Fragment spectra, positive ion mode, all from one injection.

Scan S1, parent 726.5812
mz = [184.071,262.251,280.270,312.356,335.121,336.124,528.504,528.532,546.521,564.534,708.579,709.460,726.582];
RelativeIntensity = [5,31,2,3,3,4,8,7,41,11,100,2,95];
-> Ion C42H80NO8+, likely [M+H]+ of C42H79NO8; structure open. Class: Sphingolipids. (p = 0.98). Retention time: 5.2 min.
Annotated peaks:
- 262.251 C18H32N+
- 528.532 C33H70NO3+
- 546.521 C36H68NO2+
- 564.534 C36H70NO3+
- 708.579 C42H78NO7+
- 726.582 C42H80NO8+ (precursor)

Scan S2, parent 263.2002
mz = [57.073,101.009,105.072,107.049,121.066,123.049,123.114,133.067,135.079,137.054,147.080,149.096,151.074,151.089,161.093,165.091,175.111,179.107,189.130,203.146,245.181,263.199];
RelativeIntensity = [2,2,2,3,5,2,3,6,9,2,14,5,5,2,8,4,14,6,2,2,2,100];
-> Ion C17H27O2+, likely [M+H]+ of C17H26O2; structure open. (p = 0.95). Retention time: 1.8 min.
Annotated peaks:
- 107.049 C7H7O+
- 135.079 C9H11O+
- 147.080 C10H11O+
- 149.096 C10H13O+
- 151.074 C9H11O2+
- 165.091 C10H13O2+
- 175.111 C12H15O+
- 179.107 C11H15O2+
- 263.199 C17H27O2+ (precursor)

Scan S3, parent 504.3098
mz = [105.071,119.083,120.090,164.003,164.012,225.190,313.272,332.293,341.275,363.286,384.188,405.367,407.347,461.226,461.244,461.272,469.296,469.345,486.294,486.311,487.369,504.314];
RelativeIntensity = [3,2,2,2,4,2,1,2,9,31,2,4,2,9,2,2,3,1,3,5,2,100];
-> Lipid: LPE 20:3 (C25H46NO7P, [M+H]+). Retention time: 1.6 min.
Annotated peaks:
- 313.272 C19H37O3+
- 332.293 C22H38NO+
- 486.294 C25H45NO6P+

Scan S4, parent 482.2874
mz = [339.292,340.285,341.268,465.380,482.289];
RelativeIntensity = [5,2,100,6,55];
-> Ion formula C22H45NO8P+; adduct and structure open. Class: Glycerophospholipids. (p = 0.99). Retention time: 1.7 min.
Annotated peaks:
- 341.268 C20H37O4+
- 482.289 C22H45NO8P+ (precursor)

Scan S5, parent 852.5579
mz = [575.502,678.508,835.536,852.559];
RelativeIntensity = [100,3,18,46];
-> Ion C43H83NO13P+, likely [M+NH4]+ of C43H79O13P; structure open. Class: Glycerophospholipids. (p = 0.97). Retention time: 5.2 min.
Annotated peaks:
- 575.502 C37H67O4+
- 835.536 C43H80O13P+
- 852.559 C43H83NO13P+ (precursor)

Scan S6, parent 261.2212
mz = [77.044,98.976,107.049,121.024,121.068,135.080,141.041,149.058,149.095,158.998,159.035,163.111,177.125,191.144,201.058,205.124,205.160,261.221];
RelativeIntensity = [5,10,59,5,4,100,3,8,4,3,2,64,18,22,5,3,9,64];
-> Ion formula C18H29O+; adduct and structure open. (p = 0.96). Retention time: 1.8 min.
Annotated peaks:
- 107.049 C7H7O+
- 135.080 C9H11O+
- 163.111 C11H15O+
- 191.144 C13H19O+
- 205.160 C14H21O+
- 261.221 C18H29O+ (precursor)

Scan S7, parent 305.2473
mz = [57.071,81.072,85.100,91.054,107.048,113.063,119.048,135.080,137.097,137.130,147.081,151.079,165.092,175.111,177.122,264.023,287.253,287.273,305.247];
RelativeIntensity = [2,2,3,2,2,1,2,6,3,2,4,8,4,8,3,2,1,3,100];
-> Ion formula C20H33O2+; adduct and structure open. (p = 0.98). Retention time: 3.0 min.
Annotated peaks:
- 85.100 C6H13+
- 91.054 C7H7+
- 107.048 C7H7O+
- 119.048 C8H7O+
- 135.080 C9H11O+
- 137.097 C9H13O+
- 147.081 C10H11O+
- 165.092 C10H13O2+
- 175.111 C12H15O+
- 305.247 C20H33O2+ (precursor)

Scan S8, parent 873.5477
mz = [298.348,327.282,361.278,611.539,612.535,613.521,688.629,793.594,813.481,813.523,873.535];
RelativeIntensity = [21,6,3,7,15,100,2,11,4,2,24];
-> Lipid PI 37:4 (C46H81O13P, [M+H]+); chains and positions are not fixed. (p = 0.94). Retention time: 5.7 min.
Annotated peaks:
- 611.539 C41H71O3+
- 613.521 C40H69O4+

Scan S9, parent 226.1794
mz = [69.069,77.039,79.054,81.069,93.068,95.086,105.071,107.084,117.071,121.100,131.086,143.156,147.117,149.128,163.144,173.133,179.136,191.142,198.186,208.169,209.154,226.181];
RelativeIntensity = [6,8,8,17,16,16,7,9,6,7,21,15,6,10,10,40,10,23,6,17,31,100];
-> Ion formula C13H24NO2+; adduct and structure open. (p = 1.00). Retention time: 3.0 min.
Annotated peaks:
- 69.069 C5H9+
- 77.039 C6H5+
- 79.054 C6H7+
- 81.069 C6H9+
- 95.086 C7H11+
- 131.086 C10H11+
- 147.117 C11H15+
- 173.133 C13H17+
- 191.142 C13H19O+
- 198.186 C12H24NO+
- 208.169 C13H22NO+
- 209.154 C13H21O2+
- 226.181 C13H24NO2+ (precursor)

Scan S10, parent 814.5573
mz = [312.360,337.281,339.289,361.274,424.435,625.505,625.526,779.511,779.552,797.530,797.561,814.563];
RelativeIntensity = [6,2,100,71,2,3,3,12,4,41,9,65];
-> Ion C44H81NO10P+, likely [M+NH4]+ of C44H77O10P; structure open. Class: Glycerophospholipids. (p = 0.97). Retention time: 5.2 min.
Annotated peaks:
- 312.360 C21H46N+
- 339.289 C21H39O3+
- 361.274 C23H37O3+
- 797.530 C44H78O10P+
- 814.563 C44H81NO10P+ (precursor)

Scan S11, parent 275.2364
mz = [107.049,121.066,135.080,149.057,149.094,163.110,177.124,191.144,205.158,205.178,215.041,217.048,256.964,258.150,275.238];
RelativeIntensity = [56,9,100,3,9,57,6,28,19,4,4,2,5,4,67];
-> Formula only (level 4): ion C19H31O+; adduct uncertain. Retention time: 2.3 min.
Annotated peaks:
- 107.049 C7H7O+
- 135.080 C9H11O+
- 163.110 C11H15O+
- 191.144 C13H19O+
- 205.158 C14H21O+
- 275.238 C19H31O+ (precursor)

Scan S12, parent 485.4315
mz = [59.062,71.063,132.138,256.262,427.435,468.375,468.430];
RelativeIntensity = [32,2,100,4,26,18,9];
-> Ion formula C28H57N2O4+; adduct and structure open. Another ion of the same compound would help confirm this. (p = 0.96). Retention time: 5.5 min.
Annotated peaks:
- 132.138 C7H18NO+
- 256.262 C16H34NO+

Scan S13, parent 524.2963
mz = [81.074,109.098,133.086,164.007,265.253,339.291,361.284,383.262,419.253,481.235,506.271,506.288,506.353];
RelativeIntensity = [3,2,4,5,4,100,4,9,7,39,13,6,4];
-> Ion formula C24H47NO9P+; adduct and structure open. Class: Glycerophospholipids. (p = 1.00). Retention time: 1.3 min.
Annotated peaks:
- 339.291 C21H39O3+
- 419.253 C21H40O6P+
- 506.288 C24H45NO8P+

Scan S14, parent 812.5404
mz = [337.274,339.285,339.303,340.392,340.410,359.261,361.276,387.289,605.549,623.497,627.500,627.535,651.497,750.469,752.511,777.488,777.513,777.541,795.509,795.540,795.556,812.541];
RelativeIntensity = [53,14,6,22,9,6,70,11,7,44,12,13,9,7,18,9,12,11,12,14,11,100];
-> Ion formula C44H79NO10P+; adduct and structure open. Class: Glycerophospholipids. (p = 0.91). Retention time: 4.8 min.
Annotated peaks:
- 337.274 C21H37O3+
- 339.303 C25H39+
- 340.392 C23H50N+
- 387.289 C25H39O3+
- 605.549 C39H73O4+
- 627.535 C41H71O4+
- 750.469 C41H69NO9P+
- 795.540 C44H78NO9P+•
- 812.541 C44H79NO10P+ (precursor)

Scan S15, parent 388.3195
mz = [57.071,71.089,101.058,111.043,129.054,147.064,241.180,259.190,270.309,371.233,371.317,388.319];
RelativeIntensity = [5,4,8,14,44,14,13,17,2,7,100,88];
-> Ion formula C23H43NNaO2+; adduct and structure open. Another ion of the same compound would help confirm this. (p = 0.97). Retention time: 4.4 min.
Annotated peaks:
- 111.043 C6H7O2+
- 388.319 C23H43NNaO2+ (precursor)

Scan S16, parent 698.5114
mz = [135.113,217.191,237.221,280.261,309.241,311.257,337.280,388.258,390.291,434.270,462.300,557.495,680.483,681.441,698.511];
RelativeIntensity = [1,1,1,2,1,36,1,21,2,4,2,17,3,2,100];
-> Ion C39H73NO7P+, likely [M+H]+ of C39H72NO7P; structure open. Class: Glycerophospholipids. (p = 0.95). Retention time: 6.2 min.
Annotated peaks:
- 311.257 C19H35O3+
- 388.258 C20H39NO4P+
- 462.300 C23H45NO6P+
- 557.495 C37H65O3+
- 698.511 C39H73NO7P+ (precursor)

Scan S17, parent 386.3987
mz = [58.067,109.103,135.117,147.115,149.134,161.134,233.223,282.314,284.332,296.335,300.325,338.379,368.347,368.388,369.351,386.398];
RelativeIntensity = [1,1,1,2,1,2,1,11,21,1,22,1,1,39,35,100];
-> Ion formula C24H52NO2+; adduct and structure open. (p = 0.99). Retention time: 6.0 min.
Annotated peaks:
- 282.314 C19H40N+
- 284.332 C19H42N+
- 300.325 C19H42NO+
- 368.388 C24H50NO+
- 386.398 C24H52NO2+ (precursor)

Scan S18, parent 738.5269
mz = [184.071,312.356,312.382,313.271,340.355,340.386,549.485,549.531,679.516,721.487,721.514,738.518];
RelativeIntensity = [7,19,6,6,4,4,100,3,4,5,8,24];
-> PG 32:1, C38H73O10P, [M+NH4]+; phosphatidylglycerol (or its isomer BMP) by its class-specific fragments. Retention time: 5.3 min.
Annotated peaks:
- 313.271 C19H37O3+
- 549.485 C35H65O4+

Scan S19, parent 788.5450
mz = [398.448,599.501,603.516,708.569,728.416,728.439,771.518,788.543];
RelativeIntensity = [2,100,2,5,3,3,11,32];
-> phosphatidylglycerol (or its isomer BMP); PG 36:4; C42H75O10P; [M+NH4]+. Retention time: 5.1 min.
Annotated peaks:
- 599.501 C39H67O4+
- 771.518 C42H76O10P+
- 788.543 C42H79NO10P+ (precursor)

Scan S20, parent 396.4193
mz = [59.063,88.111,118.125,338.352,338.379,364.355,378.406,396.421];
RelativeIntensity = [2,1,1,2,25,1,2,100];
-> Ion formula C26H54NO+; adduct and structure open. (p = 0.99). Retention time: 5.6 min.
Annotated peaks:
- 338.379 C23H48N+
- 378.406 C26H52N+
- 396.421 C26H54NO+ (precursor)

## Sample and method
Organism or sample type: Mus musculus
Strain: C57BL/6
Material: dorsal root ganglia
Time: 16 weeks of age
Treatment: high-fat diet plus streptozotocin
Project: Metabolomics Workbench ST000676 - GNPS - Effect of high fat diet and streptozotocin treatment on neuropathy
